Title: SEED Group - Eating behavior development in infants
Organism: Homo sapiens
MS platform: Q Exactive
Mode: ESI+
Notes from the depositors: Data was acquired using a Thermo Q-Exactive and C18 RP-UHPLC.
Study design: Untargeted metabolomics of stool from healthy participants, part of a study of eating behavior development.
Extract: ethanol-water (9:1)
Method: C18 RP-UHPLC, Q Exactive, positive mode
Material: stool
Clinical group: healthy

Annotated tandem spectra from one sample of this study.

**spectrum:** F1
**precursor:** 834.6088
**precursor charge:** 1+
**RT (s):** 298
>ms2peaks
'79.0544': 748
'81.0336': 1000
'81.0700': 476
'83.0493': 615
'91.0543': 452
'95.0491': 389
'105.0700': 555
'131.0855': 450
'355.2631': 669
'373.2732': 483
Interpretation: Ion formula C48H84NO10+; adduct and structure open. This ion alone may not settle the call. Estimated probability 0.98.
Peaks:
- m/z 373.2732 C24H37O3+
- m/z 355.2631 C24H35O2+
- m/z 131.0855 C10H11+
- m/z 105.0700 C8H9+
- m/z 95.0491 C6H7O+
- m/z 91.0543 C7H7+
- m/z 83.0493 C5H7O+
- m/z 81.0700 C6H9+
- m/z 81.0336 C5H5O+
- m/z 79.0544 C6H7+

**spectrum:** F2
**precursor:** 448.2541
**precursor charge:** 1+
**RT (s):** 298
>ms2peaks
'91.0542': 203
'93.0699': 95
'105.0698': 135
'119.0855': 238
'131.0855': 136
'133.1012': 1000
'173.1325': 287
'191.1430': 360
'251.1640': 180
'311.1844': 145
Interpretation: Ion C21H38NO9+, likely [M+NH4]+ of C21H34O9; structure open. Estimated probability 0.97.
Peaks:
- m/z 311.1844 C17H27O5+
- m/z 251.1640 C15H23O3+
- m/z 191.1430 C13H19O+
- m/z 173.1325 C13H17+
- m/z 131.0855 C10H11+
- m/z 119.0855 C9H11+
- m/z 105.0698 C8H9+
- m/z 93.0699 C7H9+
- m/z 91.0542 C7H7+

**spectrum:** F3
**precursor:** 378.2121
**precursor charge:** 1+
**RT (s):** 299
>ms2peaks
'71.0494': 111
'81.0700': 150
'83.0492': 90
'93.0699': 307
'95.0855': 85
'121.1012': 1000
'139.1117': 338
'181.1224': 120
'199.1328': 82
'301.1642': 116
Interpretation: Ion C17H32NO8+, likely [M+NH4]+ of C17H28O8; structure open. Estimated probability 0.95.
Candidates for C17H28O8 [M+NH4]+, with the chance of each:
- 4,6,8-triacetyloxynonan-2-yl acetate, CC(=O)OC(C)CC(CC(CC(C)OC(C)=O)OC(C)=O)OC(C)=O: 21%
- [5-acetyloxy-3,3-bis(2-acetyloxyethyl)pentyl] acetate, CC(=O)OCCC(CCOC(C)=O)(CCOC(C)=O)CCOC(C)=O: 14%
- [(2R,3R,4R,5S)-3,4,5-triacetyloxynonan-2-yl] acetate, CCCCC(OC(C)=O)C(OC(C)=O)C(OC(C)=O)C(C)OC(C)=O: 6%
- other: 59%
Peaks:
- m/z 301.1642 C15H25O6+ (C2H7NO2 lost)
- m/z 199.1328 C11H19O3+
- m/z 181.1224 C11H17O2+
- m/z 139.1117 C9H15O+
- m/z 121.1012 C9H13+
- m/z 95.0855 C7H11+
- m/z 93.0699 C7H9+
- m/z 83.0492 C5H7O+
- m/z 81.0700 C6H9+
- m/z 71.0494 C4H7O+

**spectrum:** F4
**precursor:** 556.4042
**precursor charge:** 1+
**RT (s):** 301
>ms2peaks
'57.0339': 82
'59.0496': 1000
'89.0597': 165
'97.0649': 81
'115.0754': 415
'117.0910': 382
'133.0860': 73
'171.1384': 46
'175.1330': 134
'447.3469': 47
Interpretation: Ion C27H58NO10+, likely [M+NH4]+ of C27H54O10; structure open. Estimated probability 0.93.
Candidates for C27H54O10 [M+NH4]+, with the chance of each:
- CC(O)COC(C)COC(C)COC(C)COC(C)COC(C)COC(C)COC(C)COCC1CO1 (in silico): 11%
- CC(CO)OCC(C)OCC(C)OCC(C)OCC(C)OCC(C)OCC(C)OCC(C)OCC1CO1 (in silico): 3%
- other: 86%
Peaks:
- m/z 175.1330 C9H19O3+
- m/z 171.1384 C10H19O2+
- m/z 117.0910 C6H13O2+
- m/z 115.0754 C6H11O2+
- m/z 97.0649 C6H9O+
- m/z 89.0597 C4H9O2+
- m/z 59.0496 C3H7O+
- m/z 57.0339 C3H5O+

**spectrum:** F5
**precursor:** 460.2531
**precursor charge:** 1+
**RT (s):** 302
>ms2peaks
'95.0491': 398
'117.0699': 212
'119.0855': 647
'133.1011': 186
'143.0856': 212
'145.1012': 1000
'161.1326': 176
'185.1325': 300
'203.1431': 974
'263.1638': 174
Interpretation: Ion C22H38NO9+, likely [M+NH4]+ of C22H34O9; structure open. Estimated probability 0.96.
Peaks:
- m/z 263.1638 C16H23O3+
- m/z 203.1431 C14H19O+
- m/z 185.1325 C14H17+
- m/z 161.1326 C12H17+
- m/z 145.1012 C11H13+
- m/z 143.0856 C11H11+
- m/z 119.0855 C9H11+
- m/z 117.0699 C9H9+
- m/z 95.0491 C6H7O+

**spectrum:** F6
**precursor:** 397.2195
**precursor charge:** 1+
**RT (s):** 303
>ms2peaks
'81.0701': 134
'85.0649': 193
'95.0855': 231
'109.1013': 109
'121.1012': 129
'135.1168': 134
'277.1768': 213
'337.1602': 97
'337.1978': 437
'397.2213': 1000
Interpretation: Ion C19H34NaO7+, likely [M+Na]+ of C19H34O7; structure open. Estimated probability 0.94.
Peaks:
- m/z 397.2213 C19H34NaO7+ (precursor)
- m/z 337.1978 C17H30NaO5+ (C2H4O2 lost)
- m/z 277.1768 C15H26NaO3+
- m/z 135.1168 C10H15+
- m/z 121.1012 C9H13+
- m/z 109.1013 C8H13+
- m/z 95.0855 C7H11+
- m/z 85.0649 C5H9O+
- m/z 81.0701 C6H9+

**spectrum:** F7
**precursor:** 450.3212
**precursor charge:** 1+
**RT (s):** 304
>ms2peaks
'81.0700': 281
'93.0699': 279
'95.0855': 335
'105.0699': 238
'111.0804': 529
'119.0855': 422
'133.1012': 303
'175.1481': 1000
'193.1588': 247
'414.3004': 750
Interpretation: C26H43NO5, [M+H]+: Glycoursodeoxycholic acid or an isomer (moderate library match). CC(CCC(=O)NCC(=O)O)C1CCC2C3C(O)CC4CC(O)CCC4(C)C3CCC12C Alternative with the same formula: glycodeoxycholic acid (CC(CCC(=O)NCC(=O)O)C1CCC2C3CCC4CC(O)CCC4(C)C3CC(O)C12C).
Peaks:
- m/z 414.3004 C26H40NO3+ (2 H2O lost)
- m/z 175.1481 C13H19+
- m/z 119.0855 C9H11+
- m/z 105.0699 C8H9+
- m/z 95.0855 C7H11+
- m/z 93.0699 C7H9+
- m/z 81.0700 C6H9+

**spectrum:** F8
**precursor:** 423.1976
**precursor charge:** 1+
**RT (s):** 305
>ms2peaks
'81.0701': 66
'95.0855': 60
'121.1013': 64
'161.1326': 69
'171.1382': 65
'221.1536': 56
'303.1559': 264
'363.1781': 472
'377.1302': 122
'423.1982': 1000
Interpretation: Ion C20H32NaO8+, likely [M+Na]+ of C20H32O8; structure open. Estimated probability 0.99.
Peaks:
- m/z 423.1982 C20H32NaO8+ (precursor)
- m/z 363.1781 C18H28NaO6+ (C2H4O2 lost)
- m/z 303.1559 C16H24NaO4+
- m/z 221.1536 C14H21O2+
- m/z 171.1382 C10H19O2+
- m/z 161.1326 C12H17+
- m/z 121.1013 C9H13+
- m/z 95.0855 C7H11+
- m/z 81.0701 C6H9+

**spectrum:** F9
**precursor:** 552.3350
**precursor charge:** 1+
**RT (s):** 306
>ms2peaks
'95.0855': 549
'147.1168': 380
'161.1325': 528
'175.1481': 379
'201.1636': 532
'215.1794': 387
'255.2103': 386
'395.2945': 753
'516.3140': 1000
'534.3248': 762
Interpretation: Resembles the [M+H]+ spectrum of Cys-UDCA (CC(CCC(=O)NC(CS)C(=O)O)C1CCC2C3C(O)CC4CC(O)CCC4(C)C3CCC12C, m/z 496.3091); the precursor differs by +C3H4O. 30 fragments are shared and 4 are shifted. Likely C30H49NO6S, observed as [M+H]+. The formula is firmer than the structure.
Peaks:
- m/z 516.3140 C30H46NO4S+ (2 H2O lost)
- m/z 395.2945 C27H39O2+
- m/z 255.2103 C19H27+
- m/z 215.1794 C16H23+
- m/z 201.1636 C15H21+
- m/z 175.1481 C13H19+
- m/z 161.1325 C12H17+
- m/z 147.1168 C11H15+
- m/z 95.0855 C7H11+

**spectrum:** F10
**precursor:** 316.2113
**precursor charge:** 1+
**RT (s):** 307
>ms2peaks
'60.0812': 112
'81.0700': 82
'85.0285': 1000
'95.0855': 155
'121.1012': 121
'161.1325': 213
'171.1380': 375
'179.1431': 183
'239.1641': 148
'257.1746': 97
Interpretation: CAR 9:1;O, C16H29NO5, [M+H]+; acylcarnitine by its class-specific fragments.
Peaks:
- m/z 257.1746 C14H25O4+ (C2H5NO lost)
- m/z 239.1641 C14H23O3+ (C2H7NO2 lost)
- m/z 179.1431 C12H19O+
- m/z 171.1380 C10H19O2+
- m/z 161.1325 C12H17+
- m/z 121.1012 C9H13+
- m/z 95.0855 C7H11+
- m/z 85.0285 C4H5O2+
- m/z 81.0700 C6H9+
- m/z 60.0812 C3H10N+

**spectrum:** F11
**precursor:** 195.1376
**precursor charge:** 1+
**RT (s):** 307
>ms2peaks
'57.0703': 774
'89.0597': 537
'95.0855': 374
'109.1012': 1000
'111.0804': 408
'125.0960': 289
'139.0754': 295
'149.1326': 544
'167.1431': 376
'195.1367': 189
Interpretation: Ion formula C12H19O2+; adduct and structure open. Estimated probability 1.00.
Peaks:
- m/z 195.1367 C12H19O2+ (precursor)
- m/z 167.1431 C11H19O+ (CO lost)
- m/z 149.1326 C11H17+ (CH2O2 lost)
- m/z 139.0754 C8H11O2+ (C4H8 lost)
- m/z 125.0960 C8H13O+ (C4H6O lost)
- m/z 111.0804 C7H11O+ (C5H8O lost)
- m/z 109.1012 C8H13+ (C4H6O2 lost)
- m/z 95.0855 C7H11+
- m/z 57.0703 C4H9+

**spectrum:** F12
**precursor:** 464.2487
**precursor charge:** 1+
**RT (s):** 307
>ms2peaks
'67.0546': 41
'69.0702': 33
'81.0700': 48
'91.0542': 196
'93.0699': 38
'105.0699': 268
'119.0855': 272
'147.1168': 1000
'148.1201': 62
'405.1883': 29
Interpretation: Ion C21H38NO10+, likely [M+NH4]+ of C21H34O10; structure open. Class: Carboxylic acids and derivatives. Estimated probability 0.95.
Peaks:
- m/z 147.1168 C11H15+
- m/z 119.0855 C9H11+
- m/z 105.0699 C8H9+
- m/z 91.0542 C7H7+
- m/z 81.0700 C6H9+
- m/z 67.0546 C5H7+

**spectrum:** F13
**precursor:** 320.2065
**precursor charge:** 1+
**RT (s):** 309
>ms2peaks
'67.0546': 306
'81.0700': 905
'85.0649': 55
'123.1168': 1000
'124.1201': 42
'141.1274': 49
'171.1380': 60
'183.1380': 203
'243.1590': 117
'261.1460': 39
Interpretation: Ion formula C15H30NO6+; adduct and structure open. Estimated probability 1.00.
Peaks:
- m/z 243.1590 C13H23O4+ (C2H7NO2 lost)
- m/z 183.1380 C11H19O2+
- m/z 171.1380 C10H19O2+
- m/z 141.1274 C9H17O+
- m/z 123.1168 C9H15+
- m/z 85.0649 C5H9O+
- m/z 81.0700 C6H9+
- m/z 67.0546 C5H7+

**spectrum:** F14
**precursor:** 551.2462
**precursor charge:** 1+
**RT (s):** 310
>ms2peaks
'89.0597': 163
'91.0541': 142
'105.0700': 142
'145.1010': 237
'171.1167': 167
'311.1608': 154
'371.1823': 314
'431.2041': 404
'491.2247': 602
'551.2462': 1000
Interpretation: Ion C26H40NaO11+, likely [M+Na]+ of C26H40O11; structure open. Estimated probability 0.97.
Peaks:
- m/z 551.2462 C26H40NaO11+ (precursor)
- m/z 491.2247 C24H36NaO9+ (C2H4O2 lost)
- m/z 431.2041 C22H32NaO7+
- m/z 371.1823 C20H28NaO5+
- m/z 311.1608 C18H24NaO3+
- m/z 171.1167 C13H15+
- m/z 145.1010 C11H13+
- m/z 105.0700 C8H9+
- m/z 91.0541 C7H7+
- m/z 89.0597 C4H9O2+

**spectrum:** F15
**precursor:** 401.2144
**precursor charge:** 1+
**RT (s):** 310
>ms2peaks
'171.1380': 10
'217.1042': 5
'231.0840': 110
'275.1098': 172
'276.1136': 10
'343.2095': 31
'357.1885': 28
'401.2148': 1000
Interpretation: Ion C18H34NaO8+, likely [M+Na]+ of C18H34O8; structure open. Estimated probability 0.99.
Candidates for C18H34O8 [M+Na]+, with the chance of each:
- CCCCCCCC(=O)OCCOCCOCCOCCOCC(=O)O: 48%
- CCCCC(CC)C(=O)OCCOCCOCCOCCOCC(=O)O: 25%
- other: 27%
Peaks:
- m/z 401.2148 C18H34NaO8+ (precursor)
- m/z 357.1885 C16H30NaO7+ (C2H4O lost)
- m/z 343.2095 C16H32NaO6+ (C2H2O2 lost)
- m/z 275.1098 C10H20NaO7+
- m/z 231.0840 C8H16NaO6+
- m/z 171.1380 C10H19O2+

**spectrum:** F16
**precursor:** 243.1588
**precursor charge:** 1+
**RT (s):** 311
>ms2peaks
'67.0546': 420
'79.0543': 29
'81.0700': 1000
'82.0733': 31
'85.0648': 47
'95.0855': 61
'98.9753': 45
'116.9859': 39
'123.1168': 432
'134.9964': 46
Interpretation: Ion formula C13H23O4+; adduct and structure open. Estimated probability 1.00.
Candidates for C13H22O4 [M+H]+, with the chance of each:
- O=C(CCCCCCCC1CO1)OCC1CO1 (in silico): 8%
- other: 92%
Peaks:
- m/z 123.1168 C9H15+
- m/z 95.0855 C7H11+
- m/z 85.0648 C5H9O+
- m/z 81.0700 C6H9+
- m/z 67.0546 C5H7+

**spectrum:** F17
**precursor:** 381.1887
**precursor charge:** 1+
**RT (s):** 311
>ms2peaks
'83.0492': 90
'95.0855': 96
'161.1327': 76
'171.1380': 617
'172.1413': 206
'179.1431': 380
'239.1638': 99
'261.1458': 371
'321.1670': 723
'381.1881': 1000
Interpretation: Ion C18H30NaO7+, likely [M+Na]+ of C18H30O7; structure open. Estimated probability 0.98.
Peaks:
- m/z 381.1881 C18H30NaO7+ (precursor)
- m/z 321.1670 C16H26NaO5+ (C2H4O2 lost)
- m/z 261.1458 C14H22NaO3+
- m/z 239.1638 C14H23O3+
- m/z 179.1431 C12H19O+
- m/z 171.1380 C10H19O2+
- m/z 161.1327 C12H17+
- m/z 95.0855 C7H11+
- m/z 83.0492 C5H7O+

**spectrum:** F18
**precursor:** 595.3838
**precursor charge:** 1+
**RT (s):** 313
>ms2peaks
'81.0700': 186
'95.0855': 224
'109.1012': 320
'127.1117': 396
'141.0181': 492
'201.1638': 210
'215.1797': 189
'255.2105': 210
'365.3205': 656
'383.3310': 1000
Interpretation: Ion formula C33H55O9+; adduct and structure open. Class: Steroids and steroid derivatives. Estimated probability 0.99.
Peaks:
- m/z 383.3310 C27H43O+
- m/z 365.3205 C27H41+
- m/z 255.2105 C19H27+
- m/z 215.1797 C16H23+
- m/z 201.1638 C15H21+
- m/z 141.0181 C6H5O4+
- m/z 127.1117 C8H15O+
- m/z 109.1012 C8H13+
- m/z 95.0855 C7H11+
- m/z 81.0700 C6H9+

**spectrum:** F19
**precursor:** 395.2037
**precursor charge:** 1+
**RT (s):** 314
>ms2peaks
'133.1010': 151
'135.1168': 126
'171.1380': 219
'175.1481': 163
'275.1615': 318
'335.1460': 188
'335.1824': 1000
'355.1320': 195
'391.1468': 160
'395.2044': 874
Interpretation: Ion C19H32NaO7+, likely [M+Na]+ of C19H32O7; structure open. Estimated probability 0.98.
Peaks:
- m/z 395.2044 C19H32NaO7+ (precursor)
- m/z 335.1824 C17H28NaO5+ (C2H4O2 lost)
- m/z 335.1460 C16H24NaO6+ (C3H8O lost)
- m/z 275.1615 C15H24NaO3+
- m/z 175.1481 C13H19+
- m/z 171.1380 C10H19O2+
- m/z 135.1168 C10H15+

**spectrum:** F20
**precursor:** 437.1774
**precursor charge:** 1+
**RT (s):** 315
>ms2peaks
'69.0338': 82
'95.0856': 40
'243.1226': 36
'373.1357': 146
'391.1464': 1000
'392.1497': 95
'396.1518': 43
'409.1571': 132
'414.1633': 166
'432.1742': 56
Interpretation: No confident match or formula.

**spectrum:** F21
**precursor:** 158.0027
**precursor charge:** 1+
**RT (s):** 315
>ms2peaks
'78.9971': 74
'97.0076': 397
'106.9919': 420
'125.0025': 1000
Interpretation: Not annotated.

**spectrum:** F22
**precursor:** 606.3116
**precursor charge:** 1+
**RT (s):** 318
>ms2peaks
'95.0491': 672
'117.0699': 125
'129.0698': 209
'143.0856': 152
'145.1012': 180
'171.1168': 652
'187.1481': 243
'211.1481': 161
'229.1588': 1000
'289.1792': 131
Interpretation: Ion C28H48NO13+, likely [M+NH4]+ of C28H44O13; structure open. Estimated probability 0.97.
Peaks:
- m/z 289.1792 C18H25O3+
- m/z 229.1588 C16H21O+
- m/z 211.1481 C16H19+
- m/z 187.1481 C14H19+
- m/z 171.1168 C13H15+
- m/z 145.1012 C11H13+
- m/z 143.0856 C11H11+
- m/z 129.0698 C10H9+
- m/z 117.0699 C9H9+
- m/z 95.0491 C6H7O+

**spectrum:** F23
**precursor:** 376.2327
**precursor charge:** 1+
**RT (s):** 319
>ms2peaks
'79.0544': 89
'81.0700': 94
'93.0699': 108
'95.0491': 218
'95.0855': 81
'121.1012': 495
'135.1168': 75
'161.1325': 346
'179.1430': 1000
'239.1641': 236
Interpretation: Ion C18H34NO7+, likely [M+NH4]+ of C18H30O7; structure open. Estimated probability 0.96.
Peaks:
- m/z 239.1641 C14H23O3+
- m/z 179.1430 C12H19O+
- m/z 161.1325 C12H17+
- m/z 135.1168 C10H15+
- m/z 121.1012 C9H13+
- m/z 95.0855 C7H11+
- m/z 95.0491 C6H7O+
- m/z 93.0699 C7H9+
- m/z 81.0700 C6H9+
- m/z 79.0544 C6H7+

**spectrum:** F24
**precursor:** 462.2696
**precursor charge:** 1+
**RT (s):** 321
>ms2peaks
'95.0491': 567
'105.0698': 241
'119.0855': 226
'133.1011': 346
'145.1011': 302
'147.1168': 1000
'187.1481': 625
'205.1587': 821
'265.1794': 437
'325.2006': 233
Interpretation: Ion C22H40NO9+, likely [M+NH4]+ of C22H36O9; structure open. Estimated probability 0.97.
Peaks:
- m/z 325.2006 C18H29O5+
- m/z 265.1794 C16H25O3+
- m/z 205.1587 C14H21O+
- m/z 187.1481 C14H19+
- m/z 147.1168 C11H15+
- m/z 145.1011 C11H13+
- m/z 119.0855 C9H11+
- m/z 105.0698 C8H9+
- m/z 95.0491 C6H7O+

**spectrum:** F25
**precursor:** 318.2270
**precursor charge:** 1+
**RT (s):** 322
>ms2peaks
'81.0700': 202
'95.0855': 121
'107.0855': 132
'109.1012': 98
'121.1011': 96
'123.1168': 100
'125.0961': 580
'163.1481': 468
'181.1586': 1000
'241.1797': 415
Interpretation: Ion C16H32NO5+, likely [M+NH4]+ of C16H28O5; structure open. Estimated probability 0.93.
Peaks:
- m/z 241.1797 C14H25O3+ (C2H7NO2 lost)
- m/z 181.1586 C12H21O+
- m/z 163.1481 C12H19+
- m/z 125.0961 C8H13O+
- m/z 123.1168 C9H15+
- m/z 121.1011 C9H13+
- m/z 109.1012 C8H13+
- m/z 107.0855 C8H11+
- m/z 95.0855 C7H11+
- m/z 81.0700 C6H9+

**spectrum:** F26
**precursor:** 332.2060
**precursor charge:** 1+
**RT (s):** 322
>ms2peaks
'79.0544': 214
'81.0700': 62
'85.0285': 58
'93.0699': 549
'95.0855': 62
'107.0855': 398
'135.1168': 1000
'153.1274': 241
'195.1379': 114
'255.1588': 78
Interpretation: Ion C16H30NO6+, likely [M+NH4]+ of C16H26O6; structure open. Estimated probability 0.96.
Peaks:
- m/z 255.1588 C14H23O4+ (C2H7NO2 lost)
- m/z 195.1379 C12H19O2+
- m/z 153.1274 C10H17O+
- m/z 135.1168 C10H15+
- m/z 107.0855 C8H11+
- m/z 95.0855 C7H11+
- m/z 93.0699 C7H9+
- m/z 85.0285 C4H5O2+
- m/z 81.0700 C6H9+
- m/z 79.0544 C6H7+

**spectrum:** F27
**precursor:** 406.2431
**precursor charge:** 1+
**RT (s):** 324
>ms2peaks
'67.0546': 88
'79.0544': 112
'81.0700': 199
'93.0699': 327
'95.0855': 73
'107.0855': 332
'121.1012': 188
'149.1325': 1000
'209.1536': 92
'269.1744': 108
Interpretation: Ion C19H36NO8+, likely [M+NH4]+ of C19H32O8; structure open. Estimated probability 1.00.
Peaks:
- m/z 269.1744 C15H25O4+
- m/z 209.1536 C13H21O2+
- m/z 149.1325 C11H17+
- m/z 121.1012 C9H13+
- m/z 107.0855 C8H11+
- m/z 95.0855 C7H11+
- m/z 93.0699 C7H9+
- m/z 81.0700 C6H9+
- m/z 79.0544 C6H7+
- m/z 67.0546 C5H7+

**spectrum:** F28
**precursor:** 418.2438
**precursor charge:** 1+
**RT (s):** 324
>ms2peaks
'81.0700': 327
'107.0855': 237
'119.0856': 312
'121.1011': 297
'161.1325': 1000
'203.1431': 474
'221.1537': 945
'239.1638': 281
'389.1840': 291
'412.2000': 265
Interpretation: Ion C20H36NO8+, likely [M+NH4]+ of C20H32O8; structure open. Estimated probability 1.00.
Peaks:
- m/z 239.1638 C14H23O3+
- m/z 221.1537 C14H21O2+
- m/z 203.1431 C14H19O+
- m/z 161.1325 C12H17+
- m/z 121.1011 C9H13+
- m/z 119.0856 C9H11+
- m/z 107.0855 C8H11+
- m/z 81.0700 C6H9+

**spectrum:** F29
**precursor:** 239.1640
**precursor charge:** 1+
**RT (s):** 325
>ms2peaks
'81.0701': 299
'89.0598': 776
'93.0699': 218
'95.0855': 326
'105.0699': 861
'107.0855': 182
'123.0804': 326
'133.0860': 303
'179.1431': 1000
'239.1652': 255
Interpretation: Ion formula C14H23O3+; adduct and structure open. Estimated probability 0.99. May be an in-source fragment of F28.
Peaks:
- m/z 239.1652 C14H23O3+ (precursor)
- m/z 179.1431 C12H19O+ (C2H4O2 lost)
- m/z 123.0804 C8H11O+
- m/z 107.0855 C8H11+
- m/z 105.0699 C8H9+
- m/z 95.0855 C7H11+
- m/z 93.0699 C7H9+
- m/z 81.0701 C6H9+

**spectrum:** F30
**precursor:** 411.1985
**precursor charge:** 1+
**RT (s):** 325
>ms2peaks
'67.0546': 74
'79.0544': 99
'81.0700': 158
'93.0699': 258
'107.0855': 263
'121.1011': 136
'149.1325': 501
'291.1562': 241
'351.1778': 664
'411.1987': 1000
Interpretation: Ion C19H32NaO8+, likely [M+Na]+ of C19H32O8; structure open. Class: Carboxylic acids and derivatives. Estimated probability 0.99.
Peaks:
- m/z 411.1987 C19H32NaO8+ (precursor)
- m/z 351.1778 C17H28NaO6+ (C2H4O2 lost)
- m/z 291.1562 C15H24NaO4+
- m/z 149.1325 C11H17+
- m/z 121.1011 C9H13+
- m/z 107.0855 C8H11+
- m/z 93.0699 C7H9+
- m/z 81.0700 C6H9+
- m/z 79.0544 C6H7+
- m/z 67.0546 C5H7+
